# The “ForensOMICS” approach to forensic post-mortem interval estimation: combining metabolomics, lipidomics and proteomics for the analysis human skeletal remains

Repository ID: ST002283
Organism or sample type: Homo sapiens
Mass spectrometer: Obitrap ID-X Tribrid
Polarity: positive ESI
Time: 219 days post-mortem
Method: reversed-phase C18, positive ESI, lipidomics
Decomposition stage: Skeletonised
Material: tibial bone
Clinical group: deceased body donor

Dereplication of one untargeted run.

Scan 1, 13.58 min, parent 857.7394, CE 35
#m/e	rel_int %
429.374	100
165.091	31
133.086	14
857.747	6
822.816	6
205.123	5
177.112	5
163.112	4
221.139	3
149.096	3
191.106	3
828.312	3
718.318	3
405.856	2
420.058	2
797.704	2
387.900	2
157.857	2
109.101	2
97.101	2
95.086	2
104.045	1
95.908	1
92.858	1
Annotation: The ion is C58H97O4+. Class: Prenol lipids. Another ion of the same compound would help confirm this.
Fragment ions: 165.091 C10H13O2+; 205.123 C13H17O2+; 429.374 C29H49O2+; 857.747 precursor

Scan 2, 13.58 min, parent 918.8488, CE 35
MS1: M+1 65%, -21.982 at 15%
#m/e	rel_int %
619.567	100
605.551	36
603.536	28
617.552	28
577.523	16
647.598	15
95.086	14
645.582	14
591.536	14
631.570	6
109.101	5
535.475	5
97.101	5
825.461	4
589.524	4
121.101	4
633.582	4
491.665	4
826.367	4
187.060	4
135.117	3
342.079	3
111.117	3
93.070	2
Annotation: triacylglycerol; TG 55:2; C58H108O6; [M+NH4]+.
Fragment ions: 95.086 C7H11+; 97.101 C7H13+; 109.101 C8H13+; 121.101 C9H13+; 591.536 C38H71O4+; 603.536 C39H71O4+; 605.551 C39H73O4+; 617.552 C40H73O4+; 619.567 C40H75O4+; 645.582 C42H77O4+; 647.598 C42H79O4+

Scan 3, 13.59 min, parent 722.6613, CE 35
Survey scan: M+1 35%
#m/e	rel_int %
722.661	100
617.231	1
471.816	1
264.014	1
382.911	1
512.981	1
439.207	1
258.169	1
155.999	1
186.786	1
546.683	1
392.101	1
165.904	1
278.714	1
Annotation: No annotation.

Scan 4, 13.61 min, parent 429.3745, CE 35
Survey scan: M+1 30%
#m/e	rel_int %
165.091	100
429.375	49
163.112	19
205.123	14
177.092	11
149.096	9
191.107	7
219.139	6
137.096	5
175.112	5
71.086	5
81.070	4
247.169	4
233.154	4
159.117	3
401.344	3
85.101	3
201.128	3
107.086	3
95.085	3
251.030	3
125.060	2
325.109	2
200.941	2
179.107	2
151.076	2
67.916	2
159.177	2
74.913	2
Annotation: The ion is C29H49O2+. Class: Prenol lipids.
Fragment ions: 71.086 C5H11+; 137.096 C9H13O+; 149.096 C10H13O+; 163.112 C11H15O+; 165.091 C10H13O2+; 175.112 C12H15O+; 177.092 C11H13O2+; 191.107 C12H15O2+; 205.123 C13H17O2+; 219.139 C14H19O2+; 429.375 precursor
Chance of each structure: Cc1c(C)c2c(c(C)c1O)C=CC(C)(CCCC(C)CCCC(C)CCCC(C)C)O2 as [M+H]+ 12%; Tocopherylquinone, CC1=C(C)C(=O)C(CCC(C)(O)CCCC(C)CCCC(C)CCCC(C)C)=C(C)C1=O as [M+H-H2O]+ 9%; Cc1c(C)c2c(c(C)c1O)CCC(C)(CCCC(C)CCCC(C)CCCC(C)(C)O)O2 as [M+H-H2O]+ 4%; 13-hydroxy-alpha-tocopherol, Cc1c(C)c2c(c(C)c1O)CCC(C)(CCCC(C)CCCC(C)CCCC(C)CO)O2 as [M+H-H2O]+ 3%; none of these 72%

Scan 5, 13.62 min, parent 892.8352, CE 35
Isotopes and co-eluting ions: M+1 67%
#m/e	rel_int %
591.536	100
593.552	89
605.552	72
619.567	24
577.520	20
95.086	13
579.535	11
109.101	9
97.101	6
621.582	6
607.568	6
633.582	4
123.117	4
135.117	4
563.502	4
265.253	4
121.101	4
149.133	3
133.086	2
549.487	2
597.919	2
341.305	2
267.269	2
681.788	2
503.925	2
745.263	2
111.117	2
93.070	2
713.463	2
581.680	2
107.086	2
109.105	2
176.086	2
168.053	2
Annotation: triacylglycerol; TG 53:1; C56H106O6; [M+NH4]+.
Fragment ions: 95.086 C7H11+; 97.101 C7H13+; 109.101 C8H13+; 123.117 C9H15+; 135.117 C10H15+; 563.502 C36H67O4+; 577.520 C37H69O4+; 579.535 C37H71O4+; 591.536 C38H71O4+; 593.552 C38H73O4+; 605.552 C39H73O4+; 607.568 C39H75O4+; 619.567 C40H75O4+; 621.582 C40H77O4+; 633.582 C41H77O4+

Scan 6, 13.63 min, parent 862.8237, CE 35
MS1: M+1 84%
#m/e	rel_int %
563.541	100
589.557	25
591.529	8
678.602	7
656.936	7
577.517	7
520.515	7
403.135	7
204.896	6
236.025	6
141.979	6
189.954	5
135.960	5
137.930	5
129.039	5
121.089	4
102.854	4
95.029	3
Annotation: Ion C55H108NO5+, likely [M+NH4]+ of C55H104O5; structure open.
Fragment ions: 563.541 C37H71O3+; 589.557 C39H73O3+; 678.602 C42H80NO5+ (loss of C13H28)

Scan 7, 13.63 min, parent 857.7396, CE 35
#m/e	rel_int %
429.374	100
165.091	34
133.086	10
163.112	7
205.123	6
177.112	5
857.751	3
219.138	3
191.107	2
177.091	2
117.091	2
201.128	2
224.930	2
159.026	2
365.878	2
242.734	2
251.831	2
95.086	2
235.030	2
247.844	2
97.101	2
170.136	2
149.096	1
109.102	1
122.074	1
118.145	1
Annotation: The ion is C58H97O4+. Class: Prenol lipids. Another ion of the same compound would help confirm this.
Fragment ions: 163.112 C11H15O+; 165.091 C10H13O2+; 205.123 C13H17O2+; 429.374 C29H49O2+

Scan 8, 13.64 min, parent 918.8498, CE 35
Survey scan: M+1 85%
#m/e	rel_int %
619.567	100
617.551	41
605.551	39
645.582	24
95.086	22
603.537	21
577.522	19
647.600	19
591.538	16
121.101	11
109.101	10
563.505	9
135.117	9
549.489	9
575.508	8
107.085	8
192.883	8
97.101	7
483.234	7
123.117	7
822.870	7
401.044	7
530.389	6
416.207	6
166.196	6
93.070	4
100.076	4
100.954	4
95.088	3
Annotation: [M+NH4]+ of TG 55:2, C58H108O6 (rule-based lipid annotation).
Fragment ions: 95.086 C7H11+; 97.101 C7H13+; 107.085 C8H11+; 109.101 C8H13+; 121.101 C9H13+; 123.117 C9H15+; 135.117 C10H15+; 549.489 C35H65O4+; 563.505 C36H67O4+; 603.537 C39H71O4+; 605.551 C39H73O4+; 617.551 C40H73O4+; 619.567 C40H75O4+; 645.582 C42H77O4+; 647.600 C42H79O4+

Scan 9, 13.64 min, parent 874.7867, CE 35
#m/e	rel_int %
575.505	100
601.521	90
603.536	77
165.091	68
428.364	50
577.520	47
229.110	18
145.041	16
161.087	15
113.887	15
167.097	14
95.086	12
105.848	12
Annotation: Lipid: TG 52:3 (C55H100O6, [M+NH4]+).
Fragment ions: 95.086 C7H11+; 165.091 C10H13O2+; 229.110 C14H15NO2+•; 428.364 C29H48O2+•; 575.505 C37H67O4+; 577.520 C37H69O4+; 601.521 C39H69O4+; 603.536 C39H71O4+

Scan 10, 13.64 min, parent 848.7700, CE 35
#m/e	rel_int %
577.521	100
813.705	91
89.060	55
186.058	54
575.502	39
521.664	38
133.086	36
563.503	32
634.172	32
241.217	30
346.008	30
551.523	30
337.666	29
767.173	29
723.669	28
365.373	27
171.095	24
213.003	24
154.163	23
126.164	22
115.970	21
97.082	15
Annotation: Lipid: TG 50:2 (C53H98O6, [M+NH4]+). Sum composition; the individual chains are not resolved.
Fragment ions: 241.217 C15H29O2+; 563.503 C36H67O4+; 577.521 C37H69O4+

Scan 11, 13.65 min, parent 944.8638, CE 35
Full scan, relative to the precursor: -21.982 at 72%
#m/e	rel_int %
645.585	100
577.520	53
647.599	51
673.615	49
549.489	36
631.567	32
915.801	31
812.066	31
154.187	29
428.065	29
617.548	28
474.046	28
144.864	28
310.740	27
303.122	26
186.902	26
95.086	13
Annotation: triacylglycerol; TG 57:3; C60H110O6; [M+NH4]+.
Fragment ions: 95.086 C7H11+; 549.489 C35H65O4+; 577.520 C37H69O4+; 631.567 C41H75O4+; 645.585 C42H77O4+; 647.599 C42H79O4+; 673.615 C44H81O4+

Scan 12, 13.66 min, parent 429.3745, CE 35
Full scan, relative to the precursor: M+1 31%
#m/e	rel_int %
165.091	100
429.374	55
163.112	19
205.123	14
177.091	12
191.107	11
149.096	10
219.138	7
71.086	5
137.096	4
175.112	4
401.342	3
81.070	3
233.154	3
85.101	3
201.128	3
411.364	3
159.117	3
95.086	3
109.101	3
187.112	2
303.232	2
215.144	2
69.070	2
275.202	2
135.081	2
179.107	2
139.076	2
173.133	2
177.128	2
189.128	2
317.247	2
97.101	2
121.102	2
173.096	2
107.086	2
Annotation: The ion is C29H49O2+. May be an in-source fragment.
Fragment ions: 71.086 C5H11+; 149.096 C10H13O+; 163.112 C11H15O+; 165.091 C10H13O2+; 177.091 C11H13O2+; 191.107 C12H15O2+; 205.123 C13H17O2+; 219.138 C14H19O2+; 429.374 precursor

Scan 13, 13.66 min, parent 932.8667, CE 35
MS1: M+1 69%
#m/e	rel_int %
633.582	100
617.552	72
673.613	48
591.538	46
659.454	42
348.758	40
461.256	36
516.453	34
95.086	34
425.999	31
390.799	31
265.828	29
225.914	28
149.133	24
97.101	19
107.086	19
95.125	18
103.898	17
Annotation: Tentative composition C59H114NO6+.
Fragment ions: 95.086 C7H11+; 97.101 C7H13+; 107.086 C8H11+; 149.133 C11H17+; 516.453 C34H60O3+•; 617.552 C40H73O4+; 633.582 C41H77O4+; 673.613 C44H81O4+

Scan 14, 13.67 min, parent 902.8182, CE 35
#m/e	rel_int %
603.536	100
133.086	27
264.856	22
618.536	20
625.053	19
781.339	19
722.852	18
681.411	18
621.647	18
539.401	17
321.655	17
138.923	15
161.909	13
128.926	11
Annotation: [M+NH4]+ of TG 54:3, C57H104O6 (rule-based lipid annotation).
Fragment ions: 603.536 C39H71O4+

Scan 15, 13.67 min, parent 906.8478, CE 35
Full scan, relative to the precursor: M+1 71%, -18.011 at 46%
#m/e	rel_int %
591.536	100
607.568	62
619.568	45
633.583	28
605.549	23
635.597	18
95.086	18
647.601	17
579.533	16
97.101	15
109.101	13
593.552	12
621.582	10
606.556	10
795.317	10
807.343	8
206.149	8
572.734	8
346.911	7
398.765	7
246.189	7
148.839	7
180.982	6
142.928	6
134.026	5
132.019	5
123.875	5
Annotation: triacylglycerol; TG 54:1; C57H108O6; [M+NH4]+.
Fragment ions: 95.086 C7H11+; 97.101 C7H13+; 109.101 C8H13+; 579.533 C37H71O4+; 591.536 C38H71O4+; 593.552 C38H73O4+; 605.549 C39H73O4+; 607.568 C39H75O4+; 619.568 C40H75O4+; 621.582 C40H77O4+; 633.583 C41H77O4+; 635.597 C41H79O4+

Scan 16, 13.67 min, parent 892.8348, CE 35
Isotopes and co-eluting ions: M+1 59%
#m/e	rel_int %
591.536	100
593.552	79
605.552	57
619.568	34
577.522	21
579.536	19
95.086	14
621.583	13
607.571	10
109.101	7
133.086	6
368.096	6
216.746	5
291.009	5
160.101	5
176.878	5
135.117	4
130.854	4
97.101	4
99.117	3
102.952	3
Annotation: [M+NH4]+ of TG 53:1, C56H106O6 (rule-based lipid annotation). Only the total of carbons and double bonds is known.
Fragment ions: 95.086 C7H11+; 109.101 C8H13+; 135.117 C10H15+; 579.536 C37H71O4+; 591.536 C38H71O4+; 593.552 C38H73O4+; 605.552 C39H73O4+; 619.568 C40H75O4+; 621.583 C40H77O4+

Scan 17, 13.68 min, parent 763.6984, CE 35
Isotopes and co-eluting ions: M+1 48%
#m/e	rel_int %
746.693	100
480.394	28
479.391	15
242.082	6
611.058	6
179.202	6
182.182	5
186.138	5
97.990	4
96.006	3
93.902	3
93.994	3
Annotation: Not annotated.

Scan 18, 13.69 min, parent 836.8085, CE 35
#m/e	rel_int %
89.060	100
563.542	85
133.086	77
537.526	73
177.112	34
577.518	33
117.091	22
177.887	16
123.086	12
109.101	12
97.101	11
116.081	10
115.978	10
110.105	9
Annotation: Ion C53H106NO5+, likely [M+NH4]+ of C53H102O5; structure open.
Fragment ions: 97.101 C7H13+; 109.101 C8H13+; 117.091 C6H13O2+; 537.526 C35H69O3+; 563.542 C37H71O3+
